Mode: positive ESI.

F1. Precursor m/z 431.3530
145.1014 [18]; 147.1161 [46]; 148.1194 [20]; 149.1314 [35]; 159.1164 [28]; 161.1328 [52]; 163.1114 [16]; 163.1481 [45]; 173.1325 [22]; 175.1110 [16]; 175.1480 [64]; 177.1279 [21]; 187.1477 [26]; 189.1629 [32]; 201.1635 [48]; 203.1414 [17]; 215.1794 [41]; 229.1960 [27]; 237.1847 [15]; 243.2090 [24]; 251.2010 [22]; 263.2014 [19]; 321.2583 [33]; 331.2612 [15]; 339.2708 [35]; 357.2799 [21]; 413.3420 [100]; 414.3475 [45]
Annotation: Level 3: related to the [M+H-H2O]+ ion of Hyodeoxycholic acid, CC(CCC(=O)O)C1CCC2C3CC(O)C4CC(O)CCC4(C)C3CCC12C, with +C4H8 (+56.0626 Da). 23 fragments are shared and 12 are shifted. Ion formula C28H47O3+. Treat the relationship as a lead only. tR 4.2 min.
Fragment ions: 145.1014 C11H13+ | 147.1161 C11H15+ | 149.1314 C11H17+ | 159.1164 C12H15+ | 161.1328 C12H17+ | 163.1114 C11H15O+ | 163.1481 C12H19+ | 173.1325 C13H17+ | 175.1480 C13H19+ | 177.1279 C12H17O+ | 187.1477 C14H19+ | 189.1629 C14H21+ | 201.1635 C15H21+ | 215.1794 C16H23+ | 229.1960 C17H25+ | 237.1847 C15H25O2+ | 251.2010 C16H27O2+ | 263.2014 C17H27O2+ | 357.2799 C24H37O2+ (C4H10O lost) | 413.3420 C28H45O2+ (H2O lost)

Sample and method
Instrument: maXis
Run details: method: LC-MS/MS, maXis Q-ToF, positive mode; run type: standard; material: synthetic acyl ester mixture with fatty acid C18:0
Title: Synthetic mixtures of acyl esters
Repository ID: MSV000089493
